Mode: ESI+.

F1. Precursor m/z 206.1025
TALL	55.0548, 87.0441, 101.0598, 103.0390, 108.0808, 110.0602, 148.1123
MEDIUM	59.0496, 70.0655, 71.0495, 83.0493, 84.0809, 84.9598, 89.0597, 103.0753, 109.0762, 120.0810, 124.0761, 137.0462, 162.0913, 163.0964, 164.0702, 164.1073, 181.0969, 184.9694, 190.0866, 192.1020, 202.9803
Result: The ion is C8H16NO5+. (p = 0.91). RT = 36 s.
Fragment ions: 55.0548 C4H7+ (C4H9NO5 lost) | 59.0496 C3H7O+ (C5H9NO4 lost) | 70.0655 C4H8N+ (C4H8O5 lost) | 71.0495 C4H7O+ (C4H9NO4 lost) | 83.0493 C5H7O+ (C3H9NO4 lost) | 84.0809 C5H10N+ (C3H6O5 lost) | 87.0441 C4H7O2+ (C4H9NO3 lost) | 89.0597 C4H9O2+ (C4H7NO3 lost) | 101.0598 C5H9O2+ (C3H7NO3 lost) | 103.0390 C4H7O3+ (C4H9NO2 lost) | 103.0753 C5H11O2+ (C3H5NO3 lost) | 108.0808 C7H10N+ (CH6O5 lost) | 110.0602 C6H8NO+ (C2H8O4 lost) | 124.0761 C7H10NO+ (CH6O4 lost) | 163.0964 C7H15O4+ (HNCO lost)

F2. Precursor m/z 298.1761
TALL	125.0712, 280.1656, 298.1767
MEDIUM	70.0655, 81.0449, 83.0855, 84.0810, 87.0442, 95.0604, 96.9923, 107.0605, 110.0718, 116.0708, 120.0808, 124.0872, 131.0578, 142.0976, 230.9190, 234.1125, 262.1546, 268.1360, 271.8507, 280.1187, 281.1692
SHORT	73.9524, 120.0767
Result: Ion C14H24N3O4+, likely [M+H]+ of C14H23N3O4; structure open. Class: Fatty Acyls. (p = 0.91). RT = 45 s.
Chance of each structure for C14H23N3O4 [M+H]+: O=C(O)CCCCCCC(=O)NC(CO)Cc1cnc[nH]1 (in silico): 20% | something else: 80%
Fragment ions: 70.0655 C4H8N+ | 81.0449 C4H5N2+ | 83.0855 C6H11+ | 84.0810 C5H10N+ | 87.0442 C4H7O2+ | 95.0604 C5H7N2+ | 96.9923 C4HO3+ | 107.0605 C6H7N2+ (C8H17NO4 lost) | 110.0718 C5H8N3+ (C9H16O4 lost) | 116.0708 C5H10NO2+ (C9H14N2O2 lost) | 120.0767 C3H10N3O2+ (C11H14O2 lost) | 120.0808 C8H10N+ (C6H14N2O4 lost) | 124.0872 C6H10N3+ (C8H14O4 lost) | 125.0712 C6H9N2O+ (C8H15NO3 lost) | 142.0976 C6H12N3O+ (C8H12O3 lost) | 234.1125 C13H16NO3+ (CH8N2O lost) | 262.1546 C14H20N3O2+ (2 H2O lost) | 280.1656 C14H22N3O3+ (H2O lost) | 298.1767 precursor

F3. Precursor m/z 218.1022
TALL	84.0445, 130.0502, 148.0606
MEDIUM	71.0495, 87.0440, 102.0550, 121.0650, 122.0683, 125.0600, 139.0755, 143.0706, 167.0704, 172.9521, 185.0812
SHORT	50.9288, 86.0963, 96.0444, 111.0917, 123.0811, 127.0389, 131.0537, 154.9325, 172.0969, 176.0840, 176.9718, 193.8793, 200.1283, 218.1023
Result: Ion C9H16NO5+, likely [M+H]+ of C9H15NO5; structure open. Class: Carboxylic acids and derivatives. (p = 0.95). RT = 46 s.
Chance of each structure for C9H15NO5 [M+H]+: 2-(butanoylamino)pentanedioic acid, CCCC(=O)NC(CCC(=O)O)C(=O)O: 42% | something else: 58%
Fragment ions: 71.0495 C4H7O+ (C5H9NO4 lost) | 84.0445 C4H6NO+ (C5H10O4 lost) | 86.0963 C5H12N+ (C4H4O5 lost) | 87.0440 C4H7O2+ (C5H9NO3 lost) | 96.0444 C5H6NO+ (C4H10O4 lost) | 102.0550 C4H8NO2+ (C5H8O3 lost) | 121.0650 C8H9O+ (CH7NO4 lost) | 125.0600 C7H9O2+ (C2H7NO3 lost) | 130.0502 C5H8NO3+ (C4H8O2 lost) | 139.0755 C8H11O2+ (CH5NO3 lost) | 143.0706 C7H11O3+ (C2H5NO2 lost) | 148.0606 C5H10NO4+ (C4H6O lost) | 172.0969 C8H14NO3+ (CH2O2 lost) | 218.1023 precursor

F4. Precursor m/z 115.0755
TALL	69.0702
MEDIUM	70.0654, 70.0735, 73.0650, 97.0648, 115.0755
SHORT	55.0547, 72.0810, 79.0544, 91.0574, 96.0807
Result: Ion C6H11O2+, likely [M+H]+ of C6H10O2; structure open. Class: Lactones. (p = 0.99). RT = 48 s.
Chance of each structure for C6H10O2 [M+H]+: Caprolactone, O=C1CCCCCO1: 31% | 5-Hexanolide, CC1CCCC(=O)O1: 5% | Gamma-Caprolactone, CCC1CCC(=O)O1: 4% | something else: 60%
Fragment ions: 69.0702 C5H9+ (CH2O2 lost) | 73.0650 C4H9O+ (C2H2O lost) | 97.0648 C6H9O+ (H2O lost) | 115.0755 precursor

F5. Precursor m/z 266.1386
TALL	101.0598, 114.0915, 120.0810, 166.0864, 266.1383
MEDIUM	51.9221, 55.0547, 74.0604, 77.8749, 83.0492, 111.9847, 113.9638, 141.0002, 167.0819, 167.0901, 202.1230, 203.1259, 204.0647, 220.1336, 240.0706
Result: The ion is C14H20NO4+. Class: Carboxylic acids and derivatives. (p = 1.00). RT = 67 s.
Fragment ions: 55.0547 C4H7+ | 74.0604 C3H8NO+ (C11H12O3 lost) | 83.0492 C5H7O+ (C9H13NO3 lost) | 101.0598 C5H9O2+ (C9H11NO2 lost) | 114.0915 C6H12NO+ (C8H8O3 lost) | 120.0810 C8H10N+ (C6H10O4 lost) | 166.0864 C9H12NO2+ (C5H8O2 lost) | 202.1230 C13H16NO+ (CH2O2 + H2O lost) | 220.1336 C13H18NO2+ (CH2O2 lost) | 266.1383 precursor

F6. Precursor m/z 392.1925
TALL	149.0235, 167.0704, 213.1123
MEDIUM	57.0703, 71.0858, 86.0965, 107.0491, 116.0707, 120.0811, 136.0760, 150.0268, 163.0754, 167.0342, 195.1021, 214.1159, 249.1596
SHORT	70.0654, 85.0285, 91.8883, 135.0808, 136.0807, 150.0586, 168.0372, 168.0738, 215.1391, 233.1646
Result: The ion is C17H30NO9+. (p = 0.98). RT = 130 s.
Fragment ions: 57.0703 C4H9+ | 71.0858 C5H11+ | 85.0285 C4H5O2+ | 107.0491 C7H7O+ | 135.0808 C9H11O+ | 149.0235 C8H5O3+ | 163.0754 C10H11O2+ | 167.0342 C8H7O4+ | 167.0704 C9H11O3+ | 195.1021 C11H15O3+ (C6H15NO6 lost) | 213.1123 C11H17O4+ (C6H13NO5 lost)

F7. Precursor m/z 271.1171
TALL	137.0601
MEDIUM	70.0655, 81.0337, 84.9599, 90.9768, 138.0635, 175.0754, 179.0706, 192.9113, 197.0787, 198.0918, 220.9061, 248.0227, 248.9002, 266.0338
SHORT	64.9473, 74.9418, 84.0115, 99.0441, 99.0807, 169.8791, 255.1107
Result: Ion C13H19O6+, likely [M+H]+ of C13H18O6; structure open. (p = 0.91). RT = 147 s.
Chance of each structure for C13H18O6 [M+H]+: COc1cc(CCC(=O)OCC(O)CO)ccc1O (in silico): 10% | COc1ccc(CCC(=O)OCC(O)CO)cc1O (in silico): 4% | COc1cc(CCC(=O)OC(CO)CO)ccc1O (in silico): 3% | something else: 83%
Fragment ions: 81.0337 C5H5O+ (C8H14O5 lost) | 99.0441 C5H7O2+ (C8H12O4 lost) | 137.0601 C8H9O2+ (C5H10O4 lost) | 175.0754 C11H11O2+ (C2H8O4 lost) | 179.0706 C10H11O3+ (C3H8O3 lost)

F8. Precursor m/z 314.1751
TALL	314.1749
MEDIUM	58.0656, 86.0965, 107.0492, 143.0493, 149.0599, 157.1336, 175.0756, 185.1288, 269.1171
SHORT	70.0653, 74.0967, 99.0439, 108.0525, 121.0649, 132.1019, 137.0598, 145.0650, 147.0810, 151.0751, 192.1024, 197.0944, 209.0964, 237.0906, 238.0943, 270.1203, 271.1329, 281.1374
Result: Formula C19H24NO3, ion [M]+. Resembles Lotusine (COc1cc2c(cc1O)CC[N+](C)(C)C2Cc1ccc(O)cc1) but not peak for peak; possibly an isomer. Alternative with the same formula: Magnocurarine (COc1cc2c(cc1O)C(Cc1ccc(O)cc1)[N+](C)(C)CC2). Belongs to Isoquinolines and derivatives. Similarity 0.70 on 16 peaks. RT = 156 s.
Fragment ions: 58.0656 C3H8N+ | 107.0492 C7H7O+ | 121.0649 C8H9O+ (C11H15NO2 lost) | 137.0598 C8H9O2+ (C11H15NO lost) | 143.0493 C10H7O+ (C9H17NO2 lost) | 145.0650 C10H9O+ (C9H15NO2 lost) | 147.0810 C10H11O+ (C9H13NO2 lost) | 151.0751 C9H11O2+ (C10H13NO lost) | 175.0756 C11H11O2+ (C8H13NO lost) | 209.0964 C15H13O+ (C4H11NO2 lost) | 237.0906 C16H13O2+ (C3H11NO lost) | 269.1171 C17H17O3+ (C2H7N lost) | 271.1329 C17H19O3+ (C2H5N lost) | 314.1749 precursor

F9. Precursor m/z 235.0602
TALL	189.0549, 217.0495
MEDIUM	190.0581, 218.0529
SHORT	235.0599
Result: Ion C12H11O5+, likely [M+H]+ of C12H10O5; structure open. (p = 0.93). RT = 162 s.
Chance of each structure for C12H10O5 [M+H]+: Cc1cc(=O)c2c(CC(=O)O)cc(O)cc2o1: 12% | Anhydrobrazilic Acid, COc1ccc2c(=O)c(CC(=O)O)coc2c1: 8% | 6-acetyl-5,7-dihydroxy-2-methylchromen-4-one, CC(=O)c1c(O)cc2oc(C)cc(=O)c2c1O: 4% | something else: 76%
Fragment ions: 189.0549 C11H9O3+ (CH2O2 lost) | 217.0495 C12H9O4+ (H2O lost) | 235.0599 precursor

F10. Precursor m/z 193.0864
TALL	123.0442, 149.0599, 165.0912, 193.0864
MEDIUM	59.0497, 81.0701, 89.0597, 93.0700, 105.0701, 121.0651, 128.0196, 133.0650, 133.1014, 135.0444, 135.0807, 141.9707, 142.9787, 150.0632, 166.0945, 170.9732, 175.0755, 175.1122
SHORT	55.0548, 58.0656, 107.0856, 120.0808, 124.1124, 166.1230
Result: The ion is C11H13O3+. (p = 1.00). RT = 167 s.
Fragment ions: 55.0548 C4H7+ (C7H6O3 lost) | 59.0497 C3H7O+ (C8H6O2 lost) | 81.0701 C6H9+ (C5H4O3 lost) | 93.0700 C7H9+ (C4H4O3 lost) | 105.0701 C8H9+ (C3H4O3 lost) | 107.0856 C8H11+ (C3H2O3 lost) | 121.0651 C8H9O+ (C3H4O2 lost) | 123.0442 C7H7O2+ (C4H6O lost) | 133.0650 C9H9O+ (C2H4O2 lost) | 135.0444 C8H7O2+ (C3H6O lost) | 135.0807 C9H11O+ (C2H2O2 lost) | 149.0599 C9H9O2+ (C2H4O lost) | 165.0912 C10H13O2+ (CO lost) | 175.0755 C11H11O2+ (H2O lost) | 193.0864 precursor

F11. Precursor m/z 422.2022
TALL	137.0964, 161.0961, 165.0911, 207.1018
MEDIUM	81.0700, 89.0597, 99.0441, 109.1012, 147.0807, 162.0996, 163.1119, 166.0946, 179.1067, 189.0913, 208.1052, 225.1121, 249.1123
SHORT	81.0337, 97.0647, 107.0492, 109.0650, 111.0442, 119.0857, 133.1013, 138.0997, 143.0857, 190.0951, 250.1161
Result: Ion C18H32NO10+, likely [M+NH4]+ of C18H28O10; structure open. (p = 0.97). RT = 167 s.
Chance of each structure for C18H28O10 [M+NH4]+: CC(=CC=CCC(C)C(O)CC(=O)O)C(=O)OC1OC(CO)C(O)C(O)C1O: 6% | CC(=CC=CCC(C)C(CC(=O)O)OC1OC(CO)C(O)C(O)C1O)C(=O)O: 4% | something else: 90%
Fragment ions: 81.0700 C6H9+ | 89.0597 C4H9O2+ | 99.0441 C5H7O2+ | 109.0650 C7H9O+ | 109.1012 C8H13+ | 111.0442 C6H7O2+ | 137.0964 C9H13O+ | 143.0857 C11H11+ | 147.0807 C10H11O+ | 161.0961 C11H13O+ | 163.1119 C11H15O+ | 165.0911 C10H13O2+ | 179.1067 C11H15O2+ | 189.0913 C12H13O2+ | 207.1018 C12H15O3+ | 225.1121 C12H17O4+ (C6H15NO6 lost)

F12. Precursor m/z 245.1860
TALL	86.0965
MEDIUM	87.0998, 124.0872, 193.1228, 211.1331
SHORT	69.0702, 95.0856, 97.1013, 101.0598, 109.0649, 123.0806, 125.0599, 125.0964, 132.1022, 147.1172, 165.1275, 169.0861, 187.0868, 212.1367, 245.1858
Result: Ion C12H25N2O3+, likely [M+H]+ of C12H24N2O3; structure open. Class: Carboxylic acids and derivatives. (p = 0.98). RT = 169 s.
Chance of each structure for C12H24N2O3 [M+H]+: Leucylleucine, CC(C)CC(N)C(=O)NC(CC(C)C)C(=O)O: 8% | H-Leu-Ile-OH, CCC(C)C(NC(=O)C(N)CC(C)C)C(=O)O: 7% | Isoleucylisoleucine, CCC(C)C(N)C(=O)NC(C(=O)O)C(C)CC: 4% | something else: 81%
Fragment ions: 86.0965 C5H12N+ (C7H13NO3 lost) | 95.0856 C7H11+ (C5H14N2O3 lost) | 125.0599 C7H9O2+ (C5H16N2O lost) | 245.1858 precursor

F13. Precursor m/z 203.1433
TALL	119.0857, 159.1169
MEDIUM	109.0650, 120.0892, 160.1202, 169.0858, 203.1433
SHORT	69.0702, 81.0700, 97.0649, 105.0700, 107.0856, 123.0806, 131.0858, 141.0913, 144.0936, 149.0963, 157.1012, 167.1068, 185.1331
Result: The ion is C14H19O+. (p = 0.98). RT = 169 s.
Fragment ions: 109.0650 C7H9O+ (C7H10 lost) | 119.0857 C9H11+ (C5H8O lost) | 159.1169 C12H15+ (C2H4O lost) | 203.1433 precursor

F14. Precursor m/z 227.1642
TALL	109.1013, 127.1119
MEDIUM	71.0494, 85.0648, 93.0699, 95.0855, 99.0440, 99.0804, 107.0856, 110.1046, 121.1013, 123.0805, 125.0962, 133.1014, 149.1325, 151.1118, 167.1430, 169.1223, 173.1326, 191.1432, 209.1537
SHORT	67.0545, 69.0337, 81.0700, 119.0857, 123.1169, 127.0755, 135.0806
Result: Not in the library, but it fragments like 6-[(2Z)-pent-2-en-1-yl]oxan-2-one (CCC=CCC1CCCC(=O)O1) offset by +58.0419 = +C3H6O. (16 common, 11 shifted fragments) So [M+H]+ of C13H22O3. The scaffold is a hypothesis. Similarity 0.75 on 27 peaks. RT = 171 s.
Fragment ions: 67.0545 C5H7+ (C8H16O3 lost) | 69.0337 C4H5O+ (C9H18O2 lost) | 71.0494 C4H7O+ (C9H16O2 lost) | 81.0700 C6H9+ (C7H14O3 lost) | 85.0648 C5H9O+ (C8H14O2 lost) | 93.0699 C7H9+ (C6H14O3 lost) | 95.0855 C7H11+ (C6H12O3 lost) | 99.0440 C5H7O2+ (C8H16O lost) | 107.0856 C8H11+ (C5H12O3 lost) | 109.1013 C8H13+ (C5H10O3 lost) | 123.0805 C8H11O+ (C5H12O2 lost) | 123.1169 C9H15+ (C4H8O3 lost) | 125.0962 C8H13O+ (C5H10O2 lost) | 127.0755 C7H11O2+ (C6H12O lost) | 127.1119 C8H15O+ (C5H8O2 lost) | 133.1014 C10H13+ (C3H10O3 lost) | 151.1118 C10H15O+ (C3H8O2 lost) | 167.1430 C11H19O+ (C2H4O2 lost) | 169.1223 C10H17O2+ (C3H6O lost) | 191.1432 C13H19O+ (2 H2O lost) | 209.1537 C13H21O2+ (H2O lost)

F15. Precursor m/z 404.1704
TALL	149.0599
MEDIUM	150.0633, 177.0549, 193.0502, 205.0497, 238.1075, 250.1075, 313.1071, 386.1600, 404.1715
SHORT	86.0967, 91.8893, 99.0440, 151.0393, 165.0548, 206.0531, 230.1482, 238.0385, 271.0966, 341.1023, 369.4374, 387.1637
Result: The ion is C21H26NO7+. (p = 0.99). RT = 174 s.
Fragment ions: 149.0599 C9H9O2+ | 151.0393 C8H7O3+ | 165.0548 C9H9O3+ | 177.0549 C10H9O3+ | 193.0502 C10H9O4+ | 205.0497 C11H9O4+ (C10H17NO3 lost) | 238.1075 C12H16NO4+ (C9H10O3 lost) | 250.1075 C13H16NO4+ (C8H10O3 lost) | 271.0966 C16H15O4+ (C5H11NO3 lost) | 313.1071 C18H17O5+ (C3H9NO2 lost) | 386.1600 C21H24NO6+ (H2O lost) | 404.1715 precursor

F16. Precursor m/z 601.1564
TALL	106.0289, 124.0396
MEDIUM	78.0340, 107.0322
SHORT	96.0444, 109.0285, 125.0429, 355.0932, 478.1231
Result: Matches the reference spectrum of Nicofuranose. Formula C30H24N4O10, ion [M+H]+, structure O=C(OCC1OC(O)(COC(=O)c2cccnc2)C(OC(=O)c2cccnc2)C1OC(=O)c1cccnc1)c1cccnc1. A positional isomer or stereoisomer could give the same spectrum. Compound class: Carboxylic acids and derivatives. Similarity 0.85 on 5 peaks. RT = 185 s.
Fragment ions: 78.0340 C5H4N+ | 106.0289 C6H4NO+ | 109.0285 C6H5O2+ | 124.0396 C6H6NO2+

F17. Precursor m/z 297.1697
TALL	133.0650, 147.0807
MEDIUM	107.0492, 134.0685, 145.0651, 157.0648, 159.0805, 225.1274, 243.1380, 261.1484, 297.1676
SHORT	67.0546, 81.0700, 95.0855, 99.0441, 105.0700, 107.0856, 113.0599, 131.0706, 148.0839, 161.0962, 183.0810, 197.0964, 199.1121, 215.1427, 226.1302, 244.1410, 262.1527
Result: Formula only (level 4): C16H24O5, [M+H]+. RT = 186 s.
Fragment ions: 107.0492 C7H7O+ (C9H18O4 lost) | 113.0599 C6H9O2+ (C10H16O3 lost) | 133.0650 C9H9O+ (C7H16O4 lost) | 145.0651 C10H9O+ (C6H16O4 lost) | 147.0807 C10H11O+ (C6H14O4 lost) | 157.0648 C11H9O+ (C5H16O4 lost) | 159.0805 C11H11O+ (C5H14O4 lost) | 199.1121 C14H15O+ (C2H10O4 lost) | 225.1274 C16H17O+ (H8O4 lost) | 243.1380 C16H19O2+ (3 H2O lost) | 261.1484 C16H21O3+ (2 H2O lost) | 297.1676 precursor

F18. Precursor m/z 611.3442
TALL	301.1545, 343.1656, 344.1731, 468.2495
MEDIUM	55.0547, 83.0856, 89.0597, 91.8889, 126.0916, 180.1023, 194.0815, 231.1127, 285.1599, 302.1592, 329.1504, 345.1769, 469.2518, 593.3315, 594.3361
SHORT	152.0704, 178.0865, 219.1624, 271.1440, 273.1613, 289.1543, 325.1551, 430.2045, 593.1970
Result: Ion C33H47N4O7+, likely [M+H]+ of C33H46N4O7; structure open. Class: Tetrapyrroles and derivatives. (p = 0.96). RT = 194 s.
Fragment ions: 55.0547 C4H7+ | 83.0856 C6H11+ | 126.0916 C7H12NO+ | 178.0865 C10H12NO2+ | 180.1023 C10H14NO2+ | 194.0815 C10H12NO3+ | 231.1127 C13H15N2O2+ | 271.1440 C16H19N2O2+ | 285.1599 C17H21N2O2+ | 289.1543 C16H21N2O3+ | 301.1545 C17H21N2O3+ | 325.1551 C19H21N2O3+ | 329.1504 C18H21N2O4+ | 343.1656 C19H23N2O4+ | 344.1731 C19H24N2O4+• | 468.2495 C26H34N3O5+ (C7H13NO2 lost)

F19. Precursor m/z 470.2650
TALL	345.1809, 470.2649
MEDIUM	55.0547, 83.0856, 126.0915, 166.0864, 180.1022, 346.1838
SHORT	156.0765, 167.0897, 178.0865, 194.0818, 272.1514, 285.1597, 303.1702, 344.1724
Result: The ion is C26H36N3O5+. Possibly formed in the source. (p = 0.93). RT = 194 s.
Fragment ions: 55.0547 C4H7+ | 83.0856 C6H11+ | 126.0915 C7H12NO+ | 166.0864 C9H12NO2+ | 180.1022 C10H14NO2+ | 345.1809 C19H25N2O4+ (C7H11NO lost) | 470.2649 precursor

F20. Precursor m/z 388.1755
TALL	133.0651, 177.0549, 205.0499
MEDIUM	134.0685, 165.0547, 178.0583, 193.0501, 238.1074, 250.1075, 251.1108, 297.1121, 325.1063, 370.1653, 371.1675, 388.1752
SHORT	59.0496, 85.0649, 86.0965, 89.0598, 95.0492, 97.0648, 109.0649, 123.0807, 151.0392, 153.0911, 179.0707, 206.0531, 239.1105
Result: Ion formula probably C21H26NO6+. (p = 0.79). RT = 196 s.
Fragment ions: 133.0651 C9H9O+ | 165.0547 C9H9O3+ | 177.0549 C10H9O3+ | 193.0501 C10H9O4+ (C11H17NO2 lost) | 205.0499 C11H9O4+ (C10H17NO2 lost) | 238.1074 C12H16NO4+ (C9H10O2 lost) | 250.1075 C13H16NO4+ (C8H10O2 lost) | 297.1121 C18H17O4+ (C3H9NO2 lost) | 370.1653 C21H24NO5+ (H2O lost) | 388.1752 precursor

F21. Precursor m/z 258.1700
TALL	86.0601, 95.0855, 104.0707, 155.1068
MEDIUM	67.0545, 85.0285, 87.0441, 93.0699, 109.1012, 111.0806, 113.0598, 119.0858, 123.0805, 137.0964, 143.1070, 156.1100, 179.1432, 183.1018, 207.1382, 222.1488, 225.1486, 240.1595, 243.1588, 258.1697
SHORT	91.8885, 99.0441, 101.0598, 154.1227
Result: Ion C13H24NO4+, likely [M+H]+ of C13H23NO4; structure open. (p = 0.87). RT = 200 s.
Fragment ions: 67.0545 C5H7+ (C8H17NO4 lost) | 85.0285 C4H5O2+ (C9H19NO2 lost) | 86.0601 C4H8NO+ (C9H16O3 lost) | 87.0441 C4H7O2+ (C9H17NO2 lost) | 93.0699 C7H9+ (C6H15NO4 lost) | 95.0855 C7H11+ (C6H13NO4 lost) | 99.0441 C5H7O2+ (C8H17NO2 lost) | 101.0598 C5H9O2+ (C8H15NO2 lost) | 104.0707 C4H10NO2+ (C9H14O2 lost) | 109.1012 C8H13+ (C5H11NO4 lost) | 111.0806 C7H11O+ (C6H13NO3 lost) | 113.0598 C6H9O2+ (C7H15NO2 lost) | 119.0858 C9H11+ (C4H13NO4 lost) | 123.0805 C8H11O+ (C5H13NO3 lost) | 137.0964 C9H13O+ (C4H11NO3 lost) | 143.1070 C8H15O2+ (C5H9NO2 lost) | 154.1227 C9H16NO+ (C4H8O3 lost) | 155.1068 C9H15O2+ (C4H9NO2 lost) | 179.1432 C12H19O+ (CH5NO3 lost) | 183.1018 C10H15O3+ (C3H9NO lost) | 222.1488 C13H20NO2+ (2 H2O lost) | 240.1595 C13H22NO3+ (H2O lost) | 258.1697 precursor

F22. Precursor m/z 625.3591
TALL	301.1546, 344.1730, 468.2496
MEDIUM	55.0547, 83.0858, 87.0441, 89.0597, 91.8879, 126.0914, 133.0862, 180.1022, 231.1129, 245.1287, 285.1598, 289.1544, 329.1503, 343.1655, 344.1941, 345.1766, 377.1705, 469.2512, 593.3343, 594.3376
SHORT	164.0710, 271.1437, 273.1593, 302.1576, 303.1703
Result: Ion C34H49N4O7+, likely [M+H]+ of C34H48N4O7; structure open. Class: Tetrapyrroles and derivatives. (p = 0.94). RT = 201 s.
Fragment ions: 55.0547 C4H7+ | 83.0858 C6H11+ | 87.0441 C4H7O2+ | 126.0914 C7H12NO+ | 164.0710 C9H10NO2+ | 180.1022 C10H14NO2+ | 231.1129 C13H15N2O2+ | 245.1287 C14H17N2O2+ | 271.1437 C16H19N2O2+ | 285.1598 C17H21N2O2+ | 289.1544 C16H21N2O3+ | 301.1546 C17H21N2O3+ | 303.1703 C17H23N2O3+ | 329.1503 C18H21N2O4+ | 343.1655 C19H23N2O4+ | 344.1730 C19H24N2O4+• | 377.1705 C19H25N2O6+ | 468.2496 C26H34N3O5+ (C8H15NO2 lost) | 593.3343 C33H45N4O6+ (CH4O lost)
